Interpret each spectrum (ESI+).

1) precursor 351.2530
261.2214 (100) C18H29O+ (C3H6O3 lost)
81.0701 (68) C6H9+
95.0856 (60) C7H11+
93.0699 (59) C7H9+
277.2163 (55) C18H29O2+ (C3H6O2 lost)
135.1172 (51) C10H15+
71.0859 (51) C5H11+
243.2108 (48) C18H27+
121.1014 (45) C9H13+
179.1433 (45) C12H19O+
107.0856 (44) C8H11+
67.0546 (44) C5H7+
99.0805 (40) C6H11O+
109.1014 (37) C8H13+
149.1327 (36) C11H17+
161.1326 (34) C12H17+
163.1482 (32) C12H19+
351.2532 (31) C21H35O4+ precursor
Interpretation: The ion is C21H35O4+. (p = 0.99). Observed at 5.2 min.

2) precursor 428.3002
71.0858 (100) C5H11+
99.0805 (84) C6H11O+
81.0337 (61) C5H5O+
219.1380 (57) C14H19O2+
393.2608 (31)
333.2424 (27) C21H33O3+ (C2H9NO3 lost)
83.0856 (26) C6H11+
131.0860 (17) C10H11+
95.0494 (17) C6H7O+
109.1016 (16) C8H13+
193.1231 (16) C12H17O2+
95.0857 (15) C7H11+
91.8882 (14)
133.1016 (13) C10H13+
67.0545 (13) C5H7+
81.0702 (13) C6H9+
107.0859 (13) C8H11+
173.1330 (12) C13H17+
Interpretation: Ion C23H42NO6+, likely [M+NH4]+ of C23H38O6; structure open. (p = 0.95). Observed at 5.3 min.

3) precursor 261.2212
261.2215 (100) C18H29O+ precursor
243.2108 (63) C18H27+ (H2O lost)
93.0700 (48) C7H9+
147.1170 (35) C11H15+
81.0701 (34) C6H9+
121.1014 (32) C9H13+
95.0855 (31) C7H11+
67.0546 (31) C5H7+
135.1171 (29) C10H15+
107.0856 (28) C8H11+
149.1330 (25) C11H17+
161.1327 (22) C12H17+
90.9767 (20)
163.1481 (20) C12H19+ (C6H10O lost)
173.1330 (20) C13H17+ (C5H12O lost)
145.1015 (18) C11H13+
109.1014 (17) C8H13+
133.1016 (17) C10H13+
Interpretation: The ion is C18H29O+. May be an in-source fragment. (p = 1.00). Observed at 5.4 min.

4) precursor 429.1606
123.0243 (100) C7H4FO+
294.1289 (68)
338.1187 (61) C13H14F2N7O2+ (C6H5N lost)
429.1609 (59) C19H19F2N8O2+ precursor
185.0765 (54) C13H10F+
264.1183 (51)
108.0445 (32) C6H6NO+
266.1340 (26)
320.1083 (25)
136.0397 (21) C7H6NO2+
105.0337 (20) C7H5O+
339.1224 (13)
295.1322 (13)
216.0895 (12) C7H11FN5O2+
251.1105 (12) C12H13F2N4+
292.1132 (12)
290.1175 (11)
265.1224 (11)
Interpretation: C19H19F2N8O2+ fits the precursor and fragments; [M+H]+ of C19H18F2N8O2. Structure not assigned. Observed at 5.4 min.

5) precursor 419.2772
419.2769 (100) C23H40NaO5+ precursor
359.2558 (14) C21H36NaO3+ (C2H4O2 lost)
90.9766 (5)
80.9480 (4)
360.2592 (3)
95.0854 (3) C7H11+
69.0703 (3) C5H9+
153.8028 (2)
126.1080 (2)
142.0894 (2)
Interpretation: Ion C23H40NaO5+, likely [M+Na]+ of C23H40O5; structure open. (p = 0.93). Observed at 5.4 min.
Chance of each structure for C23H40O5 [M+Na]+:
  CCCCCC=CCC=CCCCCCCCC(=O)C(O)C(O)COC(C)=O 0.04
  C=CCCCCCCCC(OC(C)=O)C1CC(OC(C)=O)C(CCCCC)O1 0.03
  CC(=O)OCC(O)CC(=O)CCCCCCCC=CCC=CCCCCCO (in silico) 0.03
  other 0.90

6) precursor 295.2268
179.1433 (100) C12H19O+
71.0859 (44) C5H11+
93.0699 (43) C7H9+
135.1171 (40) C10H15+
81.0701 (38) C6H9+
121.1014 (34) C9H13+
90.9767 (32)
99.0805 (30) C6H11O+
277.2164 (30) C18H29O2+ (H2O lost)
107.0856 (28) C8H11+
79.0545 (24) C6H7+
95.0856 (23) C7H11+
67.0546 (19) C5H7+
180.1467 (15)
158.9642 (14)
151.1119 (14) C10H15O+
133.1015 (14) C10H13+
161.1325 (13) C12H17+
Interpretation: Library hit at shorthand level: FA 18:3;O | C18H30O3 | [M+H]+. The places of the oxygens and of any double bond are not determined. Observed at 5.5 min.

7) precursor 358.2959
163.0754 (100) C10H11O2+
95.0856 (64) C7H11+
135.1171 (63) C10H15+
149.1327 (62) C11H17+
81.0700 (60) C6H9+
121.1014 (55) C9H13+
105.0336 (51) C7H5O+
107.0857 (49) C8H11+
109.1014 (48) C8H13+
163.1481 (34) C12H19+
93.0699 (29) C7H9+
97.1013 (23) C7H13+
83.0856 (21) C6H11+
195.1384 (20) C12H19O2+
277.2166 (20) C18H29O2+ (C2H11NO2 lost)
71.0858 (18) C5H11+
67.0546 (18) C5H7+
125.0964 (18) C8H13O+
Interpretation: Ion formula probably C20H40NO4+. (p = 0.78). Observed at 5.6 min.

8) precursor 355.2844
135.0443 (100) C8H7O2+
95.0856 (89) C7H11+
81.0700 (88) C6H9+
109.1013 (59) C8H13+
67.0546 (54) C5H7+
57.0704 (50) C4H9+
83.0857 (48) C6H11+
355.2844 (43) C21H39O4+ precursor
69.0702 (42) C5H9+
71.0858 (37) C5H11+
133.1015 (34) C10H13+
135.1171 (31) C10H15+
97.1012 (30) C7H13+
123.1171 (30) C9H15+
107.0856 (25) C8H11+
121.1014 (25) C9H13+
93.0700 (24) C7H9+
263.2369 (24) C18H31O+ (C3H8O3 lost)
Interpretation: Ion C21H39O4+, likely [M+H]+ of C21H38O4; structure open. (p = 0.94). Observed at 5.7 min.

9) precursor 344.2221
135.0444 (100) C8H7O2+
344.2220 (98) C21H30NO3+ precursor
86.0965 (91) C5H12N+
76.0396 (25) C2H6NO2+
112.0758 (18) C6H10NO+
84.0810 (17) C5H10N+
69.0703 (10) C5H9+
222.1854 (9) C14H24NO+
326.2682 (9)
136.0477 (9)
87.1000 (8)
95.0856 (7) C7H11+
89.0597 (7)
98.0966 (7) C6H12N+
121.1015 (6) C9H13+
109.1013 (5) C8H13+
81.0701 (5) C6H9+
67.0546 (5) C5H7+
Interpretation: Ion C21H30NO3+, likely [M+H]+ of C21H29NO3; structure open. Likely class: Benzodioxoles. (p = 0.97). Observed at 5.8 min.
Chance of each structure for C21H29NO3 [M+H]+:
  Piperolein B, O=C(CCCCCCC=Cc1ccc2c(c1)OCO2)N1CCCCC1 0.30
  CC(CCCCC=Cc1ccc2c(c1)OCO2)C(=O)N1CCCCC1 (in silico) 0.03
  other 0.67

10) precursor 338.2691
338.2690 (100) C20H36NO3+ precursor
81.0700 (37) C6H9+
67.0546 (33) C5H7+
95.0856 (30) C7H11+
296.2586 (25) C18H34NO2+ (C2H2O lost)
60.0449 (21) C2H6NO+
69.0703 (19) C5H9+
109.1015 (19) C8H13+
238.1809 (18) C14H24NO2+
71.0860 (18) C5H11+
91.8877 (17)
100.1122 (17) C6H14N+
135.1173 (17) C10H15+
261.2218 (16) C18H29O+ (C2H7NO2 lost)
279.2325 (12) C18H31O2+ (C2H5NO lost)
83.0857 (12) C6H11+
121.1015 (12) C9H13+
97.1013 (12) C7H13+
Interpretation: The ion is C20H36NO3+. (p = 1.00). Observed at 5.8 min.

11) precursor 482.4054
89.0598 (100)
133.0862 (47)
283.1751 (26) C12H27O7+
177.1124 (8)
90.0632 (4)
284.1783 (4)
134.0895 (3)
Interpretation: Ion C25H56NO7+, likely [M+NH4]+ of C25H52O7; structure open. (p = 0.92). Observed at 6.3 min.
Chance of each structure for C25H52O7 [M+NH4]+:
  CCCCCCCCCCCCCOCCOCCOCCOCCOCCOCCO 0.28
  CCCCCCCCCCCC(C)OCCOCCOCCOCCOCCOCCO (in silico) 0.06
  other 0.66

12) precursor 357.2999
121.1013 (100) C9H13+
95.0856 (84) C7H11+
135.1171 (76) C10H15+
83.0857 (71) C6H11+
81.0700 (67) C6H9+
69.0702 (57) C5H9+
265.2527 (55) C18H33O+ (C3H8O3 lost)
109.1013 (54) C8H13+
339.2892 (52) C21H39O3+ (H2O lost)
247.2420 (49) C18H31+
67.0546 (46) C5H7+
97.1013 (44) C7H13+
149.1327 (40) C11H17+
57.0703 (32) C4H9+
107.0856 (23) C8H11+
123.1170 (22) C9H15+
93.0700 (22) C7H9+
55.0548 (21) C4H7+
Interpretation: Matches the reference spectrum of MG 18:1: C21H40O4, ion [M+H]+. Observed at 6.6 min.

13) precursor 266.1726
266.1728 (100) C13H25NNaO3+ precursor
95.0855 (23) C7H11+
90.9767 (22)
98.9843 (21)
109.1013 (20) C8H13+
81.0700 (20) C6H9+
83.0857 (19) C6H11+
121.1013 (19) C9H13+
135.1172 (19) C10H15+
97.1013 (18) C7H13+
69.0702 (17) C5H9+
57.0704 (12) C4H9+
247.2421 (12)
183.0924 (12)
107.0857 (11) C8H11+
109.0650 (10) C7H9O+
111.1169 (10) C8H15+
67.0546 (9) C5H7+
Interpretation: The ion is C13H25NNaO3+. This ion alone may not settle the call. (p = 0.92). Observed at 6.7 min.

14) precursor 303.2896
57.0704 (100) C4H9+
71.0858 (93) C5H11+
90.9766 (52)
85.1013 (45) C6H13+
59.0496 (19) C3H7O+
81.0337 (14)
83.0857 (10) C6H11+
69.0702 (9) C5H9+
95.0856 (9) C7H11+
55.0548 (9) C4H7+
123.0806 (8)
162.9069 (8)
93.0699 (8) C7H9+
119.0858 (7)
97.1013 (7) C7H13+
81.0702 (7) C6H9+
107.0858 (7) C8H11+
121.1014 (6) C9H13+
Interpretation: Ion C18H39O3+, likely [M+H]+ of C18H38O3; structure open. (p = 0.93). Observed at 6.8 min.

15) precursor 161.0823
121.0636 (100) C6H7N3+•
161.0823 (89) C8H9N4+ precursor
120.0559 (82) C6H6N3+ (C2H3N lost)
80.0371 (42) C4H4N2+•
122.0714 (42) C6H8N3+ (C2HN lost)
93.0448 (23) C5H5N2+ (C3H4N2 lost)
79.0293 (22) C4H3N2+ (C4H6N2 lost)
136.0873 (22)
82.0527 (20)
123.0793 (20)
81.0449 (19) C4H5N2+ (C4H4N2 lost)
138.0666 (18)
54.0344 (17) C3H4N+
134.0716 (15) C7H8N3+ (HCN lost)
68.0498 (11)
95.0604 (9) C5H7N2+ (C3H2N2 lost)
97.0761 (7)
119.0606 (6) C7H7N2+ (CH2N2 lost)
Interpretation: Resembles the [M+H-H2O]+ spectrum of a known compound (CCc1noc(C2CN=CNC2)n1, m/z 163.0978); the precursor differs by -H2. Ion formula C8H9N4+. The scaffold is a hypothesis. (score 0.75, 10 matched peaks). Observed at 8.2 min.

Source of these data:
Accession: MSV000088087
